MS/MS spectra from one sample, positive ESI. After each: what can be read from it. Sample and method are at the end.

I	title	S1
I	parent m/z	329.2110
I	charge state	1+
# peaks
  71.0492,16.8 = C4H7O+
  81.0700,15.3 = C6H9+
  95.0855,15.0 = C7H11+
  109.1012,27.4 = C8H13+
  119.0856,16.9 = C9H11+
  123.0441,53.5 = C7H7O2+
  137.0598,15.4 = C8H9O2+
  145.1012,25.0 = C11H13+
  157.1012,14.4 = C12H13+
  170.1540,45.3
  183.1169,17.8 = C14H15+
  187.1482,22.4 = C14H19+
  189.1639,22.3 = C14H21+
  197.1329,15.8 = C15H17+
  211.1120,18.3 = C15H15O+
  225.1275,46.6 = C16H17O+
  226.1347,20.3 = C16H18O+•
  227.1066,17.5 = C15H15O2+
  243.1380,47.3 = C16H19O2+ (C5H10O lost)
  253.1225,34.0
  254.1289,14.9
  269.1539,15.1 = C18H21O2+ (C3H8O lost)
  271.1330,47.1 = C17H19O3+ (C4H10 lost)
  294.0764,17.2
  311.1639,21.9
  311.2003,56.1 = C21H27O2+ (H2O lost)
  312.0867,39.2
  329.2106,100.0 = precursor
$$$$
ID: Ion formula C21H29O3+; adduct and structure open. Estimated probability 1.00. Retention time: 3.6 min.

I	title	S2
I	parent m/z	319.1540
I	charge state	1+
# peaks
  81.0335,5.7 = C5H5O+
  95.0492,16.5 = C6H7O+
  99.0441,17.0 = C5H7O2+
  119.0856,22.4 = C9H11+
  123.0441,22.2 = C7H7O2+
  133.1012,16.3 = C10H13+
  141.0546,14.5 = C7H9O3+
  161.0961,77.8 = C11H13O+
  173.0961,7.0 = C12H13O+
  179.1067,100.0 = C11H15O2+
  180.1100,8.0
  191.1066,5.7 = C12H15O2+
  195.1169,9.6 = C15H15+
  213.1272,9.8 = C15H17O+
  219.0650,9.1 = C12H11O4+
  223.1118,10.4 = C16H15O+ (C2H8O4 lost)
  227.1429,5.5 = C16H19O+ (C2H4O4 lost)
  233.0810,7.2 = C13H13O4+ (C5H10O lost)
  237.1273,15.5 = C17H17O+ (CH6O4 lost)
  241.1222,13.6 = C16H17O2+ (C2H6O3 lost)
  255.1379,38.8 = C17H19O2+ (CH2O2 + H2O lost)
  259.1328,19.1 = C16H19O3+ (C2H4O2 lost)
  265.1223,15.1 = C18H17O2+ (3 H2O lost)
  273.1488,7.4 = C17H21O3+ (CH2O2 lost)
  283.1329,39.8 = C18H19O3+ (2 H2O lost)
  301.0908,5.4
  301.1434,30.1 = C18H21O4+ (H2O lost)
  319.1535,58.2 = precursor
$$$$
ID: Ion formula C18H23O5+; adduct and structure open. Estimated probability 0.99. Retention time: 3.7 min.

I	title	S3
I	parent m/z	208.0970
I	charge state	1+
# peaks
  55.0546,29.6 = C4H7+
  59.0495,5.1 = C3H7O+
  80.0495,17.4 = C5H6N+
  83.0492,16.6 = C5H7O+
  84.9598,3.7
  94.0652,4.9 = C6H8N+
  101.0598,64.6 = C5H9O2+
  108.0444,100.0 = C6H6NO+
  109.0478,3.8
  120.0809,38.1 = C8H10N+ (C3H4O3 lost)
  122.0601,34.1 = C7H8NO+ (C4H6O2 lost)
  134.0966,5.6 = C9H12N+ (C2H2O3 lost)
  135.0441,4.2 = C8H7O2+ (C3H7NO lost)
  148.0757,18.4 = C9H10NO+ (C2H4O2 lost)
  150.0914,21.9 = C9H12NO+ (C2H2O2 lost)
  151.0391,4.5 = C8H7O3+ (C3H7N lost)
  162.0913,20.8 = C10H12NO+ (CH2O2 lost)
  180.1020,64.2 = C10H14NO2+ (CO lost)
  181.1057,3.8
  190.0859,3.5
  208.0969,40.7 = precursor
$$$$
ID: Ion formula C11H14NO3+; adduct and structure open. Estimated probability 0.99. Retention time: 3.7 min.

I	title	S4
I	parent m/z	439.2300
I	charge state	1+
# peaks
  125.0211,13.4 = C4H6NaO3+
  319.1880,100.0 = C17H28NaO4+
  320.1913,11.6
  403.2090,80.1
  404.2126,11.3
  419.1740,3.4
  420.2071,4.3
  421.2204,47.8 = C21H34NaO7+ (H2O lost)
  422.2239,6.4
  439.2306,92.6 = precursor
$$$$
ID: Likely formula C21H36O8 ([M+Na]+, ion C21H36NaO8+). Estimated probability 0.94. Retention time: 3.7 min.
Ranked candidates for C21H36O8 [M+Na]+: 0.12 CC1CC2(CO2)C(O)C(C)C(O)C(C)C(=O)OC(C(C)O)C(C)C(O)C(C)C1=O | 0.04 CCC1OC(=O)C(C)C(O)C(C)C(=O)C(C)(O)CC(C)C(=O)C(C)C(O)C1(C)O (in silico) | 0.84 other

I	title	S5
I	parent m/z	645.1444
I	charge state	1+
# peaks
  191.0702,4.7 = C11H11O3+
  213.0547,5.0 = C13H9O3+
  217.0859,3.7
  219.0651,43.0 = C12H11O4+
  220.0684,3.2
  243.0652,15.4 = C14H11O4+
  245.0444,8.8 = C13H9O5+
  259.0601,3.6
  261.0758,100.0 = C14H13O5+
  262.0792,7.8
  263.0550,32.8 = C13H11O6+
  269.0444,17.3 = C15H9O5+
  287.0548,5.7 = C15H11O6+
  305.0654,71.9 = C15H13O7+
  306.0689,5.2
  323.0760,15.0 = C15H15O8+
$$$$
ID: Ion formula C30H29O16+; adduct and structure open. Estimated probability 0.94. Retention time: 3.5 min.

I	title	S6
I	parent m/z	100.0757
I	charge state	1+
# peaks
  55.0546,40.4 = C4H7+ (CH3NO lost)
  57.0702,39.7 = C4H9+ (HNCO lost)
  72.0808,2.8 = C4H10N+ (CO lost)
  83.0491,39.2 = C5H7O+ (NH3 lost)
  100.0757,100.0 = precursor
$$$$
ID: Ion formula C5H10NO+; adduct and structure open. Estimated probability 1.00. Retention time: 3.6 min.

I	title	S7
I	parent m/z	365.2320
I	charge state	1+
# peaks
  81.0700,24.9 = C6H9+
  95.0492,16.3 = C6H7O+
  99.0805,30.2 = C6H11O+
  107.0856,15.9 = C8H11+
  109.1013,51.4 = C8H13+
  119.0856,16.7 = C9H11+
  121.1011,16.7
  123.0441,36.2 = C7H7O2+
  133.1013,16.8 = C10H13+
  141.0547,23.9 = C7H9O3+
  145.1012,12.9 = C11H13+
  189.1640,19.1 = C14H21+
  213.1275,35.5
  219.0652,18.5
  220.0687,38.8
  221.1171,32.0 = C13H17O3+
  231.1380,64.5 = C15H19O2+
  244.0687,14.3
  249.1486,100.0 = C15H21O3+
  261.0759,21.7
  262.0793,79.4
  264.0585,23.3
  270.0479,13.7
  306.0691,41.4
  311.2005,23.7 = C21H27O2+ (3 H2O lost)
  329.2110,46.7 = C21H29O3+ (2 H2O lost)
  347.2214,45.8 = C21H31O4+ (H2O lost)
  365.2325,31.3 = precursor
$$$$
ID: Ion formula C21H33O5+; adduct and structure open. Estimated probability 0.96. Retention time: 3.6 min.

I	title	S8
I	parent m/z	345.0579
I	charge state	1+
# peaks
  116.0707,1.2
  187.1479,0.8
  191.0701,3.2 = C11H11O3+
  213.0538,1.2 = C13H9O3+
  215.0717,1.1
  217.0858,5.3 = C13H13O3+
  219.0653,6.8 = C12H11O4+
  243.0651,2.9 = C14H11O4+
  245.0447,1.9 = C13H9O5+
  257.0784,0.8 = C13H14NaO4+ (C2O4 lost)
  261.0759,13.6 = C14H13O5+ (CHNaO3 lost)
  262.1185,0.7
  263.0550,3.2 = C13H11O6+ (C2H3NaO2 lost)
  269.0442,1.3 = C15H9O5+ (H5NaO3 lost)
  283.0575,1.7 = C14H12NaO5+ (CH2O3 lost)
  287.0544,2.8 = C15H11O6+ (H3NaO2 lost)
  301.0700,1.2
  305.0662,2.4 = C15H13O7+ (HNaO lost)
  327.0472,18.0 = C15H12NaO7+ (H2O lost)
  327.1973,1.1
  328.0508,1.5
  345.0579,100.0 = precursor
$$$$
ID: Likely formula C15H14O8 ([M+Na]+, ion C15H14NaO8+). Estimated probability 0.74. Retention time: 3.5 min.
Ranked candidates for C15H14O8 [M+Na]+: 0.27 COc1cc(O)c(C(=O)O)c(C2=CC(=O)OC2(C)CC(=O)O)c1 | 0.12 Altenuic acid IV, COc1cc(O)c(C(=O)O)c(C(=CC(=O)O)C(C)=CC(=O)O)c1 | 0.03 COc1cc(O)c2c(c1)C(=CC(=O)O)C(C)(CC(=O)O)OC2=O | 0.58 other

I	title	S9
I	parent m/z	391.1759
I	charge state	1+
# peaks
  57.0702,3.6 = C4H9+
  71.0856,4.8 = C5H11+
  86.0964,5.3 = C5H12N+
  130.0652,37.8 = C9H8N+ indolylmethyl (quinolinium)
  132.0808,18.4 = C9H10N+
  144.0808,11.6 = C10H10N+
  149.0233,32.3 = C8H5O3+
  159.0916,100.0 = C10H11N2+ tryptophan immonium
  160.0952,6.2
  167.0339,4.5
  170.0600,30.5 = C11H8NO+
  188.0705,8.8 = C11H10NO2+
  205.0974,4.7 = C11H13N2O2+
  215.0816,6.4 = C12H11N2O2+
  217.0975,9.2 = C12H13N2O2+
  243.0766,5.0 = C13H11N2O3+
  245.0921,65.2 = C13H13N2O3+
  246.0954,5.8
  374.1496,15.7 = C22H20N3O3+ (NH3 lost)
  391.1745,14.2 = precursor
$$$$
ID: [M+H]+ of H-trp-trp-oh (C22H22N4O3); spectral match. NC(Cc1c[nH]c2ccccc12)C(=O)NC(Cc1c[nH]c2ccccc12)C(=O)O. Retention time: 3.6 min.

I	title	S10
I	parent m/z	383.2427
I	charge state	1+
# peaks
  81.0700,13.3 = C6H9+
  95.0492,19.0 = C6H7O+
  107.0855,10.4 = C8H11+
  109.1013,30.0 = C8H13+
  119.0855,21.9 = C9H11+
  121.1012,26.1
  123.0441,71.5 = C7H7O2+
  127.1119,10.4 = C8H15O+
  133.1012,15.2 = C10H13+
  141.0547,29.2 = C7H9O3+
  145.1012,19.1 = C11H13+
  147.1169,24.7 = C11H15+
  187.1482,22.7 = C14H19+
  189.1638,52.5 = C14H21+
  203.1067,11.3 = C13H15O2+
  205.1589,11.0 = C14H21O+
  221.1171,25.1 = C13H17O3+
  231.1381,14.3
  243.1381,19.5
  249.1483,14.4 = C15H21O3+
  293.1901,11.5 = C21H25O+ (H10O5 lost)
  311.2005,34.1 = C21H27O2+ (H8O4 lost)
  329.2110,100.0 = C21H29O3+ (3 H2O lost)
  330.2143,15.2
  347.2214,70.1 = C21H31O4+ (2 H2O lost)
  348.2237,10.4
  365.2317,32.4 = C21H33O5+ (H2O lost)
  383.2472,9.9 = precursor
$$$$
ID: Ion formula C21H35O6+; adduct and structure open. Estimated probability 1.00. Retention time: 3.6 min.

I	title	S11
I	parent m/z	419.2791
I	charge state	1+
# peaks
  81.0699,43.0 = C6H9+
  93.0699,45.4 = C7H9+
  95.0855,57.6 = C7H11+
  97.0648,30.6 = C6H9O+
  107.0856,37.0 = C8H11+
  109.1013,34.8 = C8H13+
  111.0805,25.5 = C7H11O+
  119.0856,28.7 = C9H11+
  121.1012,35.7
  123.0805,22.8 = C8H11O+
  133.1013,28.0 = C10H13+
  145.1012,22.4 = C11H13+
  149.0961,23.6 = C10H13O+
  151.0753,26.1 = C9H11O2+
  151.1117,28.2 = C10H15O+
  177.0910,37.0 = C11H13O2+
  273.1836,22.2
  300.0325,44.2
  344.0222,43.2
  362.0341,49.8
  362.1045,83.9
  363.1112,34.6
  365.2475,36.9 = C25H33O2+ (3 H2O lost)
  378.0505,77.8
  383.2580,99.3 = C25H35O3+ (2 H2O lost)
  401.0439,43.7
  401.2686,100.0 = C25H37O4+ (H2O lost)
  419.2809,71.6 = precursor
$$$$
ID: Ion formula C25H39O5+; adduct and structure open. Estimated probability 0.99. Retention time: 3.6 min.

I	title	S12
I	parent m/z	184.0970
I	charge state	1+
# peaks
  57.0702,5.3 = C4H9+
  67.0543,2.2 = C5H7+
  72.0808,20.6 = C4H10N+
  73.0841,1.6
  81.0699,1.6 = C6H9+
  83.0491,2.4 = C5H7O+
  93.0698,2.4 = C7H9+ (C2H5NO3 lost)
  95.0491,2.4 = C6H7O+ (C3H7NO2 lost)
  95.0855,1.4
  97.0648,3.8 = C6H9O+ (C3H5NO2 lost)
  100.0757,13.8 = C5H10NO+ (C4H4O2 lost)
  101.0789,1.3
  111.0804,2.2 = C7H11O+ (C2H3NO2 lost)
  121.0648,3.6 = C8H9O+ (CH5NO2 lost)
  121.1012,1.4
  123.0440,5.0 = C7H7O2+ (C2H7NO lost)
  124.0757,2.5 = C7H10NO+ (C2H4O2 lost)
  125.0597,27.4 = C7H9O2+ (C2H5NO lost)
  139.0754,38.4 = C8H11O2+ (CH3NO lost)
  140.0788,2.1
  142.0497,2.5 = C6H8NO3+ (C3H6 lost)
  142.0863,3.4 = C7H12NO2+ (C2H2O lost)
  156.1383,2.1
  157.0859,4.7 = C8H13O3+ (HCN lost)
  166.0862,10.1 = C9H12NO2+ (H2O lost)
  167.0702,22.2 = C9H11O3+ (NH3 lost)
  168.0736,1.3
  184.0965,100.0 = precursor
$$$$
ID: Ion formula C9H14NO3+; adduct and structure open. Estimated probability 1.00. Retention time: 3.6 min.

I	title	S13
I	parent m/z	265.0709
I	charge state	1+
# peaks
  147.0805,4.3 = C10H11O+
  163.0755,5.7 = C10H11O2+
  175.0754,73.4 = C11H11O2+ (C2H2O4 lost)
  176.0790,4.5
  177.0543,3.2
  191.0703,55.6 = C11H11O3+ (C2H2O3 lost)
  192.0738,5.2
  203.0703,94.6 = C12H11O3+ (CH2O3 lost)
  204.0738,7.8
  205.0859,5.0
  219.0652,100.0 = C12H11O4+ (CH2O2 lost)
  220.0686,14.2
  221.0816,11.3 = C12H13O4+ (CO2 lost)
  247.0602,66.8 = C13H11O5+ (H2O lost)
  248.0636,5.9
  265.0709,68.8 = precursor
$$$$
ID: Likely formula C13H12O6 ([M+H]+, ion C13H13O6+). Estimated probability 0.95. Retention time: 3.6 min.
Ranked candidates for C13H12O6 [M+H]+: 0.26 COc1cc(O)c2c(c1)C1OC(=O)CC1(C)OC2=O | 0.74 other

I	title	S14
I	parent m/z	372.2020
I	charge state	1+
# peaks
  87.0442,17.7 = C4H7O2+
  99.0441,32.1 = C5H7O2+
  101.0598,25.1 = C5H9O2+
  111.0442,23.7 = C6H7O2+
  119.0856,22.4 = C9H11+
  129.0547,40.6 = C6H9O3+
  133.1013,22.6 = C10H13+
  147.0653,40.9 = C6H11O4+
  160.0758,22.9 = C10H10NO+
  161.0962,65.3 = C11H13O+
  175.1120,30.5 = C12H15O+
  177.1276,48.8 = C12H17O+
  179.1068,75.7 = C11H15O2+
  193.1225,29.9 = C12H17O2+
  203.1067,27.8 = C13H15O2+
  206.0814,19.2
  221.1173,42.4 = C13H17O3+
  225.1598,19.1
  241.1225,28.5 = C16H17O2+
  253.1547,16.4
  255.1383,31.8 = C17H19O2+
  265.1226,18.0
  273.1485,15.3 = C17H21O3+ (CH9NO4 lost)
  283.1331,66.7 = C18H19O3+ (H11NO4 lost)
  301.1436,85.7 = C18H21O4+ (H9NO3 lost)
  319.1541,100.0 = C18H23O5+ (2 H2O + NH3 lost)
  327.1666,32.6
  337.1646,69.3 = C18H25O6+ (H2O + NH3 lost)
$$$$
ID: Ion formula C18H30NO7+; adduct and structure open. Estimated probability 1.00. Retention time: 3.7 min.

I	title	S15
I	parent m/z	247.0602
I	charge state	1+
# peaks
  151.0391,5.4 = C8H7O3+ (C5H4O2 lost)
  163.0754,10.2 = C10H11O2+ (C3O3 lost)
  175.0754,76.0 = C11H11O2+ (C2O3 lost)
  176.0790,4.2
  177.0546,4.1 = C10H9O3+ (C3H2O2 lost)
  191.0703,57.0 = C11H11O3+ (C2O2 lost)
  192.0740,2.7
  201.0547,5.3 = C12H9O3+ (CH2O2 lost)
  203.0704,50.5 = C12H11O3+ (CO2 lost)
  204.0741,3.2
  205.1320,4.7
  219.0653,83.4 = C12H11O4+ (CO lost)
  220.0687,5.2
  229.0496,13.4 = C13H9O4+ (H2O lost)
  247.0602,100.0 = precursor
$$$$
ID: Ion formula C13H11O5+; adduct and structure open. Estimated probability 1.00. Retention time: 3.6 min.

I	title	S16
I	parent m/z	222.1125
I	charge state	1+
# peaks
  55.0546,30.4 = C4H7+
  58.0654,8.3 = C3H8N+
  69.0336,4.7 = C4H5O+
  71.0493,3.2
  73.0648,27.4 = C4H9O+
  83.0491,7.7 = C5H7O+
  94.0651,3.8
  108.0444,3.2
  111.0441,7.9 = C6H7O2+
  115.0754,100.0 = C6H11O2+
  116.0787,3.6
  119.0492,8.6 = C8H7O+
  120.0808,22.1 = C8H10N+
  122.0601,34.3 = C7H8NO+
  134.0964,5.5 = C9H12N+ (C3H4O3 lost)
  135.0441,3.4
  148.0757,8.1 = C9H10NO+ (C3H6O2 lost)
  155.0357,3.7
  162.0913,24.0 = C10H12NO+ (C2H4O2 lost)
  178.1227,11.1 = C11H16NO+ (CO2 lost)
  181.0858,3.8
  193.0495,5.3
  193.0762,3.5
  194.0531,10.8
  194.1177,38.2 = C11H16NO2+ (CO lost)
  204.1013,3.9
  205.0857,4.3 = C12H13O3+ (NH3 lost)
  222.1122,42.5 = precursor
$$$$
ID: Ion formula C12H16NO3+; adduct and structure open. Estimated probability 0.99. Retention time: 3.5 min.

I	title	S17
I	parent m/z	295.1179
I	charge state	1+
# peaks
  55.0182,4.2 = C3H3O+
  69.0336,7.2 = C4H5O+
  72.0808,5.0
  168.1019,4.6
  189.0910,5.0 = C12H13O2+
  193.0497,14.3 = C10H9O4+
  203.1067,26.3 = C13H15O2+ (C2H4O4 lost)
  205.0861,11.4 = C12H13O3+ (C3H6O3 lost)
  213.0912,11.2 = C14H13O2+ (CH6O4 lost)
  215.1069,4.3 = C14H15O2+ (CH4O4 lost)
  217.0860,25.3 = C13H13O3+ (C2H6O3 lost)
  229.0860,6.0 = C14H13O3+ (CH6O3 lost)
  231.1016,25.0 = C14H15O3+ (CH2O2 + H2O lost)
  241.0860,100.0 = C15H13O3+ (3 H2O lost)
  242.0892,8.2
  259.0966,86.0 = C15H15O4+ (2 H2O lost)
  260.1000,7.3
  277.1071,42.2 = C15H17O5+ (H2O lost)
  278.1102,3.4
  295.1178,28.2 = precursor
$$$$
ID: Ion formula C15H19O6+; adduct and structure open. Estimated probability 1.00. Retention time: 3.7 min.

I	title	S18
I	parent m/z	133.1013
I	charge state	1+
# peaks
  79.0543,3.3
  86.0964,3.6
  91.0543,26.5 = C7H7+ (C3H6 lost)
  105.0699,88.3 = C8H9+ (C2H4 lost)
  106.0733,5.3
  131.0856,4.2
  133.1012,100.0 = precursor
$$$$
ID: Ion formula C10H13+; adduct and structure open. Estimated probability 1.00. Retention time: 3.6 min.

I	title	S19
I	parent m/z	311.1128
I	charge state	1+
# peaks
  150.0915,6.5
  177.0910,13.4 = C11H13O2+
  187.0755,7.9 = C12H11O2+
  189.0909,11.7 = C12H13O2+
  191.0704,5.9 = C11H11O3+
  194.0812,13.0
  201.0911,11.2 = C13H13O2+
  205.0860,86.7 = C12H13O3+
  206.0895,7.4
  215.0703,12.9 = C13H11O3+ (C2H8O4 lost)
  217.0860,29.4 = C13H13O3+ (C2H6O4 lost)
  219.0653,20.3 = C12H11O4+ (C3H8O3 lost)
  229.0859,13.0 = C14H13O3+ (CH6O4 lost)
  231.1014,17.7 = C14H15O3+ (CH4O4 lost)
  233.0809,41.5 = C13H13O4+ (C2H6O3 lost)
  235.0963,8.8 = C13H15O4+ (C2H4O3 lost)
  243.0650,11.5 = C14H11O4+ (CH8O3 lost)
  247.0964,14.5 = C14H15O4+ (CH2O2 + H2O lost)
  251.0915,20.7 = C13H15O5+ (C2H4O2 lost)
  257.0809,14.7 = C15H13O4+ (3 H2O lost)
  261.0399,18.8
  261.0760,55.1 = C14H13O5+ (CH6O2 lost)
  275.0916,56.3 = C15H15O5+ (2 H2O lost)
  279.0863,100.0 = C14H15O6+ (CH4O lost)
  280.0898,9.5
  293.1021,12.0 = C15H17O6+ (H2O lost)
  293.1487,8.1
  311.1111,11.5 = precursor
$$$$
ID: Ion formula C15H19O7+; adduct and structure open. Estimated probability 1.00. Retention time: 3.6 min.

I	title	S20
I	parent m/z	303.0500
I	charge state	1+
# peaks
  113.0597,3.5
  203.0703,7.0 = C12H11O3+ (C3O4 lost)
  231.0652,100.0 = C13H11O4+ (C2O3 lost)
  232.0686,7.7
  257.0445,37.0 = C14H9O5+ (CH2O2 lost)
  258.0464,3.1
  259.0602,7.5 = C14H11O5+ (CO2 lost)
  261.0757,4.3
  275.0551,8.3 = C14H11O6+ (CO lost)
  303.0499,73.4 = precursor
$$$$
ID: Ion formula C15H11O7+; adduct and structure open. Estimated probability 1.00. Retention time: 3.7 min.

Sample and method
Sample origin: Alternaria
MS platform: Q Exactive
Time: 3 weeks
Material: fungal culture extract
Method: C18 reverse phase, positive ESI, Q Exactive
Extract: ethyl acetate
Study: Chemical and Genetic Fungal Diversity
